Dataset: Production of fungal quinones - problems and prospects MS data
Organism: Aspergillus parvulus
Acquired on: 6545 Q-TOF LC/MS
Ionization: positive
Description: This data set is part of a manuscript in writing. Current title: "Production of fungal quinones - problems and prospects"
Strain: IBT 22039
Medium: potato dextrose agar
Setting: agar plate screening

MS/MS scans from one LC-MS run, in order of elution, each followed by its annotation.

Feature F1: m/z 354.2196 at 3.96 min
208.076 46
221.107 9 C15H13N2+
223.122 100 C15H15N2+
225.102 17 C14H13N2O+
251.117 15 C16H15N2O+
294.161 13 C20H22O2+•
Annotation?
Ion C21H28N3O2+, likely [M+H]+ of C21H27N3O2; structure open. Class: Ergoline and derivatives. Estimated probability 0.99.
Chance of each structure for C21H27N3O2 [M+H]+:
  CC(C)OC(C)NC(=O)C1C=C2c3cccc4[nH]cc(c34)CC2N(C)C1 (in silico) 12%
  CCCOC(C)NC(=O)C1C=C2c3cccc4[nH]cc(c34)CC2N(C)C1 (in silico) 6%
  something else 82%

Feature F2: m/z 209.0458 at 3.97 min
51.022 16 C4H3+
65.038 14 C5H5+
68.996 18 C3HO2+
77.038 100 C6H5+
78.045 22 C6H6+•
79.054 19 C6H7+
89.038 15 C7H5+
91.053 22 C7H7+
102.045 28 C8H6+•
103.053 29 C8H7+
107.048 15 C7H7O+
115.053 24
131.049 64 C9H7O+
148.051 36 C9H8O2+•
Annotation?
Tentative composition C10H9O5+. Estimated probability 0.82.

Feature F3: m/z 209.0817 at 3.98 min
160.051 8
176.046 6
191.032 8
191.070 100 C11H11O3+
209.080 43 C11H13O4+ precursor
What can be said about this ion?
3,4-Dimethoxycinnamic acid, COc1ccc(C=CC(=O)O)cc1OC; C11H12O4, [M+H]+. No standard was run. Class: Cinnamic acids and derivatives. Estimated probability 0.96.
Chance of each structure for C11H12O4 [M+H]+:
  3,4-Dimethoxycinnamic acid, COc1ccc(C=CC(=O)O)cc1OC 96%
  something else 4%

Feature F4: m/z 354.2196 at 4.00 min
208.076 58
210.034 5
221.106 6 C15H13N2+
223.122 100 C15H15N2+
225.101 41 C14H13N2O+
241.088 6
246.989 9
251.117 24 C16H15N2O+
252.122 9
263.036 5
268.145 10 C18H20O2+•
294.160 41 C20H22O2+•
337.070 9
354.219 5 C21H28N3O2+ precursor
Identity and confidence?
Ion C21H28N3O2+, likely [M+H]+ of C21H27N3O2; structure open. Class: Ergoline and derivatives. Estimated probability 0.97.
Chance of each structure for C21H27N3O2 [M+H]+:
  CC(C)OC(C)NC(=O)C1C=C2c3cccc4[nH]cc(c34)CC2N(C)C1 (in silico) 12%
  CCCOC(C)NC(=O)C1C=C2c3cccc4[nH]cc(c34)CC2N(C)C1 (in silico) 6%
  something else 82%

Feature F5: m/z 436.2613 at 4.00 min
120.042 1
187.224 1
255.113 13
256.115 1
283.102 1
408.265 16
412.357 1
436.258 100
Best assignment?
Unassigned.

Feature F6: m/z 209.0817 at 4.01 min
191.069 100 C11H11O3+
209.080 35 C11H13O4+ precursor
Which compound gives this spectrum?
Ion formula C11H13O4+; adduct and structure open. Estimated probability 1.00.

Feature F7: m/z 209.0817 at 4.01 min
59.011 6
77.038 12 C6H5+
93.032 6
103.053 6 C8H7+
107.048 8 C7H7O+
131.048 11 C9H7O+
145.064 10 C10H9O+
159.043 10 C10H7O2+
160.052 17 C10H8O2+•
173.024 7
173.059 10 C11H9O2+
176.046 27 C10H8O3+•
191.033 13
191.070 100 C11H11O3+
Identity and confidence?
Ion formula C11H13O4+; adduct and structure open. Estimated probability 1.00.

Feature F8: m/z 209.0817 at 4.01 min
65.038 31 C5H5+
77.038 61 C6H5+
79.053 36 C6H7+
91.053 48 C7H7+
102.045 71 C8H6+•
103.054 84 C8H7+
115.053 64 C9H7+
119.047 21
127.053 81 C10H7+
130.039 31 C9H6O+•
131.049 100 C9H7O+
147.044 90 C9H7O2+
160.051 43 C10H8O2+•
176.046 51 C10H8O3+•
Best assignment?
Ion formula C11H13O4+; adduct and structure open. Estimated probability 0.99.

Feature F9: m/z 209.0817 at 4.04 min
69.035 7
95.048 16 C6H7O+
98.038 8
103.054 11 C8H7+
114.046 14 C9H6+•
135.043 18 C8H7O2+
135.080 19 C9H11O+
136.047 6
159.043 16 C10H7O2+
160.052 17
163.074 28 C10H11O2+
176.048 42
191.034 34
191.069 100 C11H11O3+
Best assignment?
Ion formula C11H13O4+; adduct and structure open. Estimated probability 1.00.
Chance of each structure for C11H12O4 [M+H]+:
  6-Methoxymellein, COc1cc(O)c2c(c1)CC(C)OC2=O 7%
  3-ethyl-7-hydroxy-6-methoxy-3H-2-benzofuran-1-one, CCC1OC(=O)c2c1ccc(OC)c2O 3%
  something else 90%

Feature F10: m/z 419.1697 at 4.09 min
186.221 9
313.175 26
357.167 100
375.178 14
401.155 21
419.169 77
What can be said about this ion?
Unknown.

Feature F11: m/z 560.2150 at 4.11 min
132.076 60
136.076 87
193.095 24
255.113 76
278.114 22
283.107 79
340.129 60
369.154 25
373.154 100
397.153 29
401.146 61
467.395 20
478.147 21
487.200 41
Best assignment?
Unassigned.

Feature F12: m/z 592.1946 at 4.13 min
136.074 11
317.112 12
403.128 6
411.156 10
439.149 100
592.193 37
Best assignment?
No confident match or formula.

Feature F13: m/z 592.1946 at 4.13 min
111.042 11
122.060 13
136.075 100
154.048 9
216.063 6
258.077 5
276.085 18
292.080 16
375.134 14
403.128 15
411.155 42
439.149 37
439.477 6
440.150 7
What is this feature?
No confident match or formula.

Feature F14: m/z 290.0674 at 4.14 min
136.038 6 C7H6NO2+
160.038 100 C9H6NO2+
188.033 38 C10H6NO3+
216.067 4
244.059 32 C13H10NO4+
245.072 6
272.055 10 C14H10NO5+
What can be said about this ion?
Ion C14H12NO6+, likely [M+H]+ of C14H11NO6; structure open. Estimated probability 0.96.

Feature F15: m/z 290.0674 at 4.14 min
77.037 4 C6H5+
83.012 13 C4H3O2+
105.033 27 C7H5O+
132.043 31 C8H6NO+
160.038 100 C9H6NO2+
188.033 5 C10H6NO3+
216.066 6
What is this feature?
Ion formula C14H12NO6+; adduct and structure open. Estimated probability 0.98.

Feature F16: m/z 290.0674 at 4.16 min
136.039 5 C7H6NO2+
160.039 21 C9H6NO2+
188.033 30 C10H6NO3+
226.166 3
244.059 21 C13H10NO4+
258.083 3
272.055 79 C14H10NO5+
272.127 4
290.066 100 C14H12NO6+ precursor
Best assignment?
Ion C14H12NO6+, likely [M+H]+ of C14H11NO6; structure open. Estimated probability 0.95.

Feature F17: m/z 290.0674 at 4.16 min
108.044 5 C6H6NO+
136.038 6 C7H6NO2+
160.039 100 C9H6NO2+
188.034 47 C10H6NO3+
244.060 29 C13H10NO4+
272.054 12 C14H10NO5+
What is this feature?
Ion C14H12NO6+, likely [M+H]+ of C14H11NO6; structure open. Estimated probability 0.96.

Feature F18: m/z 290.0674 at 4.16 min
77.038 15 C6H5+
105.033 10 C7H5O+
132.044 28 C8H6NO+
160.038 100 C9H6NO2+
188.034 13 C10H6NO3+
What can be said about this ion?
Ion formula C14H12NO6+; adduct and structure open. Estimated probability 0.98.

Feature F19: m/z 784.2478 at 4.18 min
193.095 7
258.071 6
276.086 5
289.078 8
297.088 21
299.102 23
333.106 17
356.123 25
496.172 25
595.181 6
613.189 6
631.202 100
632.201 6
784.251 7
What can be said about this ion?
Unknown.

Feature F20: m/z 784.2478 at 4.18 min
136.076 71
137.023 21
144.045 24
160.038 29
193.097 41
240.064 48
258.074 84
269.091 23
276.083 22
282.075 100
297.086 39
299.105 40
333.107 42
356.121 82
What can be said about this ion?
Unknown.
